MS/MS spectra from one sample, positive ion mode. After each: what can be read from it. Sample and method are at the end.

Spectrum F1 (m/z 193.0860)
91.0538 35 (C7H7+) / 93.0693 16 (C7H9+) / 95.0487 36 / 103.0537 22 (C8H7+ (C3H6O3 lost)) / 105.0694 65 (C8H9+ (C3H4O3 lost)) / 115.0537 17 / 118.0408 13 / 121.0643 100 (C8H9O+ (C3H4O2 lost)) / 133.0643 43 (C9H9O+ (C2H4O2 lost)) / 149.0593 54 (C9H9O2+ (C2H4O lost))
Result: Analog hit: 3-phenyllactic acid | O=C(O)C(O)Cc1ccccc1 | [M+H]+ | delta +26.0157 | +C2H2. Ion C11H13O3+, neutral C11H12O3. The scaffold is a hypothesis. It comes off at 536 s.

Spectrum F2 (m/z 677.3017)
85.0279 15 (C4H5O2+) / 103.0385 19 (C4H7O3+) / 109.0279 25 (C6H5O2+) / 127.0385 100 (C6H7O3+) / 145.0489 19 (C6H9O4+) / 149.0958 42 (C10H13O+) / 163.1477 20 (C12H19+) / 173.1322 17 (C13H17+) / 191.1426 39 (C13H19O+) / 209.1532 35 (C13H21O2+)
Result: Likely formula C31H48O16 ([M+H]+, ion C31H49O16+). (p = 0.80). It comes off at 531 s.

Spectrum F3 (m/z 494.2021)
149.0592 18 (C9H9O2+) / 153.0902 9 (C9H13O2+) / 163.0382 8 (C9H7O3+) / 177.0543 29 (C10H9O3+) / 181.0854 18 (C10H13O3+) / 192.0778 11 (C11H12O3+•) / 195.0652 8 (C10H11O4+) / 209.0806 25 (C11H13O4+) / 210.0885 11 (C11H14O4+•) / 223.0599 100 (C11H11O5+)
Result: Likely formula C24H28O10 ([M+NH4]+, ion C24H32NO10+). (p = 0.99). It comes off at 523 s.
Structure candidates for C24H28O10 [M+NH4]+, most likely first: COc1cc(C(=O)C(COC(C)=O)Oc2c(OC)cc(C)cc2OC)cc(OC)c1OC(C)=O (8%); COc1cc(C(OC(C)=O)C(C)Oc2c(OC)cc(C=CC(=O)O)cc2OC)cc(OC)c1O (in silico) (4%); something else (88%)

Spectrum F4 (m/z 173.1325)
91.0539 24 (C7H7+ (C6H10 lost)) / 105.0695 23 (C8H9+ (C5H8 lost)) / 119.0852 25 (C9H11+ (C4H6 lost)) / 129.0697 30 (C10H9+ (C3H8 lost)) / 131.0853 100 (C10H11+ (C3H6 lost)) / 143.0854 60 (C11H11+ (C2H6 lost)) / 144.0932 20 (C11H12+•) / 145.1011 38 (C11H13+ (C2H4 lost)) / 158.1089 46 (C12H14+•) / 173.1326 21 (precursor)
Result: Ion formula C13H17+; adduct and structure open. (p = 1.00). It comes off at 521 s.

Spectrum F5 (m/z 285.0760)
93.8953 1 / 95.0841 1 / 242.0571 17 (C14H10O4+•) / 252.0475 1 / 270.0522 25 (C15H10O5+•) / 285.0756 100 (precursor)
Result: Ion formula C16H13O5+; adduct and structure open. May be an in-source fragment. (p = 1.00). It comes off at 536 s.

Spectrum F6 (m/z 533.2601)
133.1007 81 (C10H13+) / 137.0956 38 (C9H13O+) / 149.0957 100 (C10H13O+) / 149.1321 18 (C11H17+) / 163.1478 20 (C12H19+) / 191.1426 70 (C13H19O+) / 209.1533 24 (C13H21O2+) / 285.0760 21 / 357.1881 19 / 515.2098 36
Result: Likely formula C25H40O12 ([M+H]+, ion C25H41O12+). Class: Fatty Acyls. (p = 0.93). It comes off at 532 s.
Structure candidates for C25H40O12 [M+H]+, most likely first: CC1=CC(=O)CC(C)(C)C1C=CC(C)OC1OC(CO)C(O)C(O)C1OC1OC(CO)C(O)C(O)C1O (12%); CC1=CC(=O)CC(C)(C)C1C=CC(C)OC1OC(COC2OC(CO)C(O)C(O)C2O)C(O)C(O)C1O (11%); something else (77%)

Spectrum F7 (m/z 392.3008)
86.0596 8 (C4H8NO+) / 86.0962 5 (C5H12N+) / 88.0752 100 (C4H10NO+) / 100.0752 4 (C5H10NO+) / 252.8827 4 / 312.2530 5 (C18H34NO3+ (C2H8O3 lost)) / 338.2687 6 (C20H36NO3+ (3 H2O lost)) / 356.2802 13 / 374.2898 13 (C20H40NO5+ (H2O lost)) / 392.3020 7 (precursor)
Result: Likely formula C20H41NO6 ([M+H]+, ion C20H42NO6+). (p = 0.89). It comes off at 544 s.

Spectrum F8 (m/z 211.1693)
81.0694 27 (C6H9+) / 93.0694 17 (C7H9+) / 95.0851 45 (C7H11+) / 107.0851 38 (C8H11+) / 109.1007 100 (C8H13+) / 119.0850 26 / 123.0799 18 (C8H11O+ (C5H12O lost)) / 133.1007 25 (C10H13+ (C3H10O2 lost)) / 135.1163 49 (C10H15+ (C3H8O2 lost)) / 151.1114 16 (C10H15O+ (C3H8O lost))
Result: Ion formula C13H23O2+; adduct and structure open. (p = 1.00). It comes off at 543 s.

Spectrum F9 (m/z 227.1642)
93.0694 48 (C7H9+) / 95.0850 36 (C7H11+) / 107.0850 100 (C8H11+) / 109.1006 30 (C8H13+) / 121.1006 82 (C9H13+) / 123.0799 39 (C8H11O+) / 131.0849 40 (C10H11+ (C3H12O3 lost)) / 133.1006 54 (C10H13+ (C3H10O3 lost)) / 149.0956 72 (C10H13O+ (C3H10O2 lost)) / 151.1114 52 (C10H15O+ (C3H8O2 lost))
Result: Likely formula C13H22O3 ([M+H]+, ion C13H23O3+). (p = 0.98). It comes off at 521 s.

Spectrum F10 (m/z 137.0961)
81.0694 19 (C6H9+ (C3H4O lost)) / 91.0537 43 (C7H7+ (C2H6O lost)) / 94.0409 11 (C6H6O+•) / 95.0487 22 (C6H7O+ (C3H6 lost)) / 107.0486 58 (C7H7O+ (C2H6 lost)) / 109.0643 28 (C7H9O+ (C2H4 lost)) / 109.1006 17 (C8H13+ (CO lost)) / 121.0644 15 (C8H9O+ (CH4 lost)) / 122.0720 100 (C8H10O+•) / 137.0955 17 (precursor)
Result: Ion formula C9H13O+; adduct and structure open. May be an in-source fragment. (p = 1.00). It comes off at 529 s.

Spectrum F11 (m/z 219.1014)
129.0695 36 (C10H9+ (C3H6O3 lost)) / 131.0850 31 (C10H11+ (C3H4O3 lost)) / 141.0694 35 (C11H9+ (C2H6O3 lost)) / 145.0646 10 (C10H9O+ (C3H6O2 lost)) / 157.0643 13 (C11H9O+ (C2H6O2 lost)) / 158.0721 29 (C11H10O+•) / 174.0671 100 (C11H10O2+•) / 186.0668 22 (C12H10O2+•) / 189.0909 24 (C12H13O2+ (CH2O lost)) / 201.0908 20 (C13H13O2+ (H2O lost))
Result: Ion formula C13H15O3+; adduct and structure open. (p = 1.00). It comes off at 525 s.

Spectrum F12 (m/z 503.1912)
137.0593 100 (C8H9O2+) / 161.0595 25 (C10H9O2+) / 175.0750 53 (C11H11O2+) / 187.0749 18 (C12H11O2+) / 199.0752 13 (C13H11O2+) / 251.1063 45 (C17H15O2+) / 263.1058 14 (C18H15O2+) / 279.1011 37 (C18H15O3+) / 291.1018 30 / 311.1279 30
Result: Ion formula C26H31O10+; adduct and structure open. (p = 1.00). It comes off at 526 s.

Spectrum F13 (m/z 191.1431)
93.0695 51 (C7H9+ (C6H10O lost)) / 95.0852 38 (C7H11+ (C6H8O lost)) / 105.0695 62 (C8H9+ (C5H10O lost)) / 107.0852 100 (C8H11+ (C5H8O lost)) / 121.0645 74 (C8H9O+ (C5H10 lost)) / 121.1008 85 (C9H13+ (C4H6O lost)) / 123.0801 39 (C8H11O+ (C5H8 lost)) / 131.0852 63 (C10H11+ (C3H8O lost)) / 135.0802 38 (C9H11O+ (C4H8 lost)) / 149.0959 42 (C10H13O+ (C3H6 lost))
Result: Ion formula C13H19O+; adduct and structure open. May be an in-source fragment. (p = 1.00). It comes off at 520 s.

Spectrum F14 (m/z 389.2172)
107.0850 47 (C8H11+) / 121.1006 43 (C9H13+) / 133.1006 34 (C10H13+) / 149.0957 100 (C10H13O+) / 149.1321 42 (C11H17+) / 151.1115 38 (C10H15O+) / 163.1476 38 (C12H19+) / 173.1321 51 (C13H17+) / 191.1426 66 (C13H19O+) / 209.1534 35 (C13H21O2+)
Result: Likely formula C19H32O8 ([M+H]+, ion C19H33O8+). (p = 0.97). It comes off at 523 s.

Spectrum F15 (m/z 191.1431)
91.0538 37 (C7H7+) / 93.0694 48 (C7H9+ (C6H10O lost)) / 105.0694 65 (C8H9+ (C5H10O lost)) / 107.0850 100 (C8H11+ (C5H8O lost)) / 121.0643 65 (C8H9O+ (C5H10 lost)) / 121.1007 75 (C9H13+ (C4H6O lost)) / 123.0800 35 (C8H11O+ (C5H8 lost)) / 131.0851 60 (C10H11+ (C3H8O lost)) / 133.1007 37 (C10H13+ (C3H6O lost)) / 149.0957 41 (C10H13O+ (C3H6 lost))
Result: Ion formula C13H19O+; adduct and structure open. May be an in-source fragment. (p = 1.00). It comes off at 524 s.

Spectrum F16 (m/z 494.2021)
149.0592 19 (C9H9O2+) / 163.0388 9 (C9H7O3+) / 177.0543 24 (C10H9O3+) / 181.0856 15 (C10H13O3+) / 182.0938 7 / 192.0777 12 (C11H12O3+•) / 195.0653 8 (C10H11O4+) / 209.0807 26 (C11H13O4+) / 210.0888 9 / 223.0599 100 (C11H11O5+)
Result: Likely formula C24H28O10 ([M+NH4]+, ion C24H32NO10+). (p = 0.98). It comes off at 527 s.
Structure candidates for C24H28O10 [M+NH4]+, most likely first: COc1cc(C(=O)C(COC(C)=O)Oc2c(OC)cc(C)cc2OC)cc(OC)c1OC(C)=O (8%); COc1cc(C(OC(C)=O)C(C)Oc2c(OC)cc(C=CC(=O)O)cc2OC)cc(OC)c1O (in silico) (4%); something else (88%)

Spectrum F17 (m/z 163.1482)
81.0695 16 (C6H9+ (C6H10 lost)) / 91.0538 31 (C7H7+ (C5H12 lost)) / 93.0694 45 (C7H9+ (C5H10 lost)) / 95.0851 19 (C7H11+ (C5H8 lost)) / 103.0537 16 / 105.0693 20 (C8H9+ (C4H10 lost)) / 107.0850 100 (C8H11+ (C4H8 lost)) / 109.0642 10 / 116.9658 15 / 121.1007 23 (C9H13+ (C3H6 lost))
Result: Ion formula C12H19+; adduct and structure open. (p = 1.00). It comes off at 514 s.

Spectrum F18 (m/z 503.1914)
137.0594 100 (C8H9O2+) / 161.0594 22 (C10H9O2+) / 175.0751 43 (C11H11O2+) / 187.0751 20 (C12H11O2+) / 199.0751 16 (C13H11O2+) / 219.0802 12 (C16H11O+) / 251.1064 47 (C17H15O2+) / 279.1013 34 (C18H15O3+) / 291.1010 30 (C19H15O3+) / 311.1274 27 (C19H19O4+)
Result: Dehydrodiconiferyl alcohol 4-O-beta-D-glucopyranoside, C26H32O11, [M+H-H2O]+, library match (level 2). SMILES COc1cc(C2Oc3c(OC)cc(C=CCO)cc3C2CO)ccc1OC1OC(CO)C(O)C(O)C1O No standard was run, so an isomer is possible. Class: 2-arylbenzofuran flavonoids. It comes off at 541 s.

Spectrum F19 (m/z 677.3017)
85.0279 17 (C4H5O2+) / 109.0279 21 (C6H5O2+) / 127.0385 100 (C6H7O3+) / 145.0491 18 (C6H9O4+) / 149.0957 40 (C10H13O+) / 163.1476 16 (C12H19+) / 173.1320 16 (C13H17+) / 191.1427 38 (C13H19O+) / 209.1532 29 (C13H21O2+) / 271.0811 16 (C12H15O7+)
Result: Likely formula C31H48O16 ([M+H]+, ion C31H49O16+). (p = 0.80). It comes off at 535 s.

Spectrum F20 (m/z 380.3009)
86.0598 6 (C4H8NO+) / 95.0852 4 (C7H11+) / 104.0703 19 (C4H10NO2+) / 109.1011 5 (C8H13+) / 290.2478 9 (C19H32NO+ (H10O5 lost)) / 308.2583 12 / 326.2688 66 / 344.2791 100 (C19H38NO4+ (2 H2O lost)) / 362.2898 37 (C19H40NO5+ (H2O lost)) / 380.3004 27 (precursor)
Result: Likely formula C19H41NO6 ([M+H]+, ion C19H42NO6+). (p = 0.86). It comes off at 527 s.

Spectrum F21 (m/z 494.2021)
149.0594 23 (C9H9O2+) / 177.0544 29 (C10H9O3+) / 181.0856 18 (C10H13O3+) / 182.0935 11 (C10H14O3+•) / 191.0700 9 (C11H11O3+) / 192.0780 12 (C11H12O3+•) / 195.0653 9 (C10H11O4+) / 209.0807 36 (C11H13O4+) / 210.0885 12 (C11H14O4+•) / 223.0600 100 (C11H11O5+)
Result: Likely formula C24H28O10 ([M+NH4]+, ion C24H32NO10+). (p = 0.99). It comes off at 531 s.
Structure candidates for C24H28O10 [M+NH4]+, most likely first: COc1cc(C(=O)C(COC(C)=O)Oc2c(OC)cc(C)cc2OC)cc(OC)c1OC(C)=O (8%); COc1cc(C(OC(C)=O)C(C)Oc2c(OC)cc(C=CC(=O)O)cc2OC)cc(OC)c1O (in silico) (4%); something else (88%)

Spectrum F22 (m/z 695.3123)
85.0279 19 (C4H5O2+) / 109.0279 28 (C6H5O2+) / 127.0384 100 (C6H7O3+) / 145.0491 29 (C6H9O4+) / 149.0957 49 (C10H13O+) / 163.1475 21 (C12H19+) / 173.1321 21 (C13H17+) / 191.1427 50 (C13H19O+) / 209.1532 50 (C13H21O2+) / 271.0799 20 (C12H15O7+)
Result: Likely formula C31H50O17 ([M+H]+, ion C31H51O17+). Class: Saccharolipids. (p = 0.95). It comes off at 532 s.

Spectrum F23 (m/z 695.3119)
103.0384 19 (C4H7O3+) / 109.0279 23 (C6H5O2+) / 127.0385 100 (C6H7O3+) / 145.0493 26 (C6H9O4+) / 149.0957 36 (C10H13O+) / 163.1477 19 (C12H19+) / 173.1322 22 (C13H17+) / 191.1425 47 (C13H19O+) / 209.1533 43 (C13H21O2+) / 271.0811 25 (C12H15O7+)
Result: Likely formula C31H50O17 ([M+H]+, ion C31H51O17+). Class: Saccharolipids. (p = 0.95). It comes off at 526 s.

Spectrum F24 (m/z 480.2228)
93.0330 12 (C6H5O+) / 106.0407 7 / 121.0642 16 (C8H9O+) / 125.0592 10 (C7H9O2+) / 149.0592 69 (C9H9O2+) / 153.0905 26 (C9H13O2+) / 177.0542 74 (C10H9O3+) / 181.0854 62 (C10H13O3+) / 191.0699 7 (C11H11O3+) / 209.0804 100 (C11H13O4+)
Result: Likely formula C24H30O9 ([M+NH4]+, ion C24H34NO9+). (p = 0.97). It comes off at 528 s.

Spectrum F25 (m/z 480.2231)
93.0333 10 (C6H5O+) / 106.0410 5 / 121.0645 19 (C8H9O+) / 125.0595 11 (C7H9O2+) / 149.0595 69 (C9H9O2+) / 153.0908 25 (C9H13O2+) / 177.0545 78 (C10H9O3+) / 181.0857 58 (C10H13O3+) / 191.0700 5 (C11H11O3+) / 209.0807 100 (C11H13O4+)
Result: Likely formula C24H30O9 ([M+NH4]+, ion C24H34NO9+). (p = 0.97). It comes off at 524 s.

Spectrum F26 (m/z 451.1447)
81.0332 10 (C5H5O+) / 85.0279 20 (C4H5O2+) / 97.0281 10 (C5H5O2+) / 99.0435 19 (C5H7O2+) / 103.0385 15 (C4H7O3+) / 109.0279 31 (C6H5O2+) / 127.0385 100 (C6H7O3+) / 145.0492 11 (C6H9O4+) / 187.0605 5 / 369.8476 5
Result: Ion formula C18H27O13+; adduct and structure open. (p = 1.00). It comes off at 523 s.

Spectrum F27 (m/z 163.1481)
81.0694 20 (C6H9+ (C6H10 lost)) / 91.0537 27 (C7H7+ (C5H12 lost)) / 93.0694 43 (C7H9+ (C5H10 lost)) / 95.0486 8 / 95.0851 19 (C7H11+ (C5H8 lost)) / 103.0537 12 / 105.0694 19 (C8H9+ (C4H10 lost)) / 107.0850 100 (C8H11+ (C4H8 lost)) / 121.1006 25 (C9H13+ (C3H6 lost)) / 135.1162 9 (C10H15+ (C2H4 lost))
Result: Ion formula C12H19+; adduct and structure open. (p = 1.00). It comes off at 522 s.

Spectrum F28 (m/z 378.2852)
86.0596 43 (C4H8NO+) / 98.0595 34 (C5H8NO+) / 100.0751 21 (C5H10NO+) / 222.2209 15 / 278.2475 27 (C18H32NO+) / 288.2319 35 (C19H30NO+ (H10O5 lost)) / 306.2426 100 (C19H32NO2+ (H8O4 lost)) / 324.2533 58 / 342.2639 80 / 360.2744 32
Result: Likely formula C19H39NO6 ([M+H]+, ion C19H40NO6+). (p = 0.97). It comes off at 539 s.
Structure candidates for C19H39NO6 [M+H]+, most likely first: OCCCCC(O)CCCCCCCCC(O)C1NC(CO)C(O)C1O (in silico) (6%); OCCCC(O)CCCCCCCCCC(O)C1NC(CO)C(O)C1O (in silico) (4%); something else (90%)

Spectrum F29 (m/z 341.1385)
131.0491 16 (C9H7O+) / 137.0592 100 (C8H9O2+) / 175.0750 37 (C11H11O2+) / 187.0752 17 (C12H11O2+) / 191.0848 14 (C15H11+) / 219.0801 30 (C16H11O+) / 231.0809 15 / 251.1064 45 (C17H15O2+ (C3H6O3 lost)) / 279.1015 14 (C18H15O3+ (C2H6O2 lost)) / 291.1011 13 (C19H15O3+ (CH6O2 lost))
Result: Ion formula C20H21O5+; adduct and structure open. (p = 1.00). It comes off at 540 s.

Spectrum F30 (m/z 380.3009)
86.0595 5 (C4H8NO+) / 95.0850 5 (C7H11+) / 104.0700 16 (C4H10NO2+) / 146.0805 5 (C6H12NO3+) / 290.2475 10 (C19H32NO+ (H10O5 lost)) / 308.2577 14 (C19H34NO2+ (H8O4 lost)) / 326.2686 72 (C19H36NO3+ (3 H2O lost)) / 344.2791 100 (C19H38NO4+ (2 H2O lost)) / 362.2899 43 (C19H40NO5+ (H2O lost)) / 380.3005 30 (precursor)
Result: Likely formula C19H41NO6 ([M+H]+, ion C19H42NO6+). (p = 0.86). It comes off at 519 s.

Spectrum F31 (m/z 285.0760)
124.8974 1 / 143.0835 1 / 183.0594 1 / 204.0936 1 / 242.0571 16 (C14H10O4+•) / 267.0680 1 / 270.0210 2 / 270.0520 22 (C15H10O5+•) / 285.0754 100 (precursor)
Result: Ion formula C16H13O5+; adduct and structure open. May be an in-source fragment. (p = 1.00). It comes off at 532 s.

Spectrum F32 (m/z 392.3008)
86.0595 5 (C4H8NO+) / 88.0752 100 (C4H10NO+) / 100.0752 5 (C5H10NO+) / 338.2687 4 (C20H36NO3+ (3 H2O lost)) / 356.2798 12 / 374.2900 13 / 392.3010 6 (precursor)
Result: Likely formula C20H41NO6 ([M+H]+, ion C20H42NO6+). (p = 0.90). It comes off at 540 s.

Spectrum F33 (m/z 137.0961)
81.0694 11 (C6H9+ (C3H4O lost)) / 91.0538 26 (C7H7+ (C2H6O lost)) / 94.0407 12 (C6H6O+•) / 95.0487 18 (C6H7O+ (C3H6 lost)) / 107.0486 55 (C7H7O+ (C2H6 lost)) / 109.0644 13 (C7H9O+ (C2H4 lost)) / 119.0851 11 (C9H11+ (H2O lost)) / 121.0644 11 (C8H9O+ (CH4 lost)) / 122.0721 100 (C8H10O+•) / 137.0956 17 (precursor)
Result: Ion formula C9H13O+; adduct and structure open. May be an in-source fragment. (p = 1.00). It comes off at 533 s.

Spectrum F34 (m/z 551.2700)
107.0850 19 (C8H11+) / 121.1005 27 (C9H13+) / 149.0957 79 (C10H13O+) / 149.1319 22 (C11H17+) / 151.1115 28 (C10H15O+) / 161.0596 29 (C10H9O2+) / 163.1476 45 (C12H19+) / 173.1323 39 (C13H17+) / 191.1425 100 (C13H19O+) / 209.1532 73 (C13H21O2+)
Result: Likely formula C25H42O13 ([M+H]+, ion C25H43O13+). (p = 0.97). It comes off at 518 s.

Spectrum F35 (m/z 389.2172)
107.0854 36 (C8H11+) / 121.1011 34 (C9H13+) / 133.1011 26 (C10H13+) / 149.0961 100 (C10H13O+) / 149.1325 29 (C11H17+) / 151.1118 38 (C10H15O+) / 163.1482 38 (C12H19+) / 173.1326 44 (C13H17+) / 191.1431 64 (C13H19O+) / 209.1537 37 (C13H21O2+)
Result: Likely formula C19H32O8 ([M+H]+, ion C19H33O8+). (p = 0.97). It comes off at 519 s.

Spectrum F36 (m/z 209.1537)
81.0695 16 (C6H9+) / 93.0695 29 (C7H9+) / 95.0852 19 (C7H11+) / 105.0696 22 (C8H9+) / 107.0852 51 (C8H11+) / 121.1009 39 (C9H13+ (C4H8O2 lost)) / 123.0802 19 (C8H11O+ (C5H10O lost)) / 133.1010 24 (C10H13+ (C3H8O2 lost)) / 149.0960 100 (C10H13O+ (C3H8O lost)) / 151.1117 42 (C10H15O+ (C3H6O lost))
Result: Ion formula C13H21O2+; adduct and structure open. (p = 1.00). It comes off at 518 s.

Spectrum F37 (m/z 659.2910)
81.0333 7 (C5H5O+) / 109.0280 13 (C6H5O2+) / 127.0383 25 (C6H7O3+) / 149.0956 100 (C10H13O+) / 191.1428 8 (C13H19O+) / 209.1531 5 (C13H21O2+) / 228.9229 6 / 241.2666 5 / 264.2772 6 / 516.3920 6
Result: Ion formula C31H47O15+; adduct and structure open. This ion alone may not settle the call. (p = 0.91). It comes off at 539 s.

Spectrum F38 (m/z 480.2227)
93.0330 12 (C6H5O+) / 106.0407 7 / 121.0643 18 (C8H9O+) / 125.0591 10 (C7H9O2+) / 149.0592 78 (C9H9O2+) / 153.0906 30 (C9H13O2+) / 177.0542 85 (C10H9O3+) / 181.0854 65 (C10H13O3+) / 191.0697 6 (C11H11O3+) / 209.0804 100 (C11H13O4+)
Result: Likely formula C24H30O9 ([M+NH4]+, ion C24H34NO9+). (p = 0.97). It comes off at 517 s.

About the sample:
Species: Sorghum bicolor
Instrument: Orbitrap Fusion
This injection: strain: accession PI29; material: root; method: HSS T3 reversed-phase LC, positive ESI, Orbitrap Fusion
Dataset: Sorghum Root Metabolomics
Tags: Sorghum, root, plant
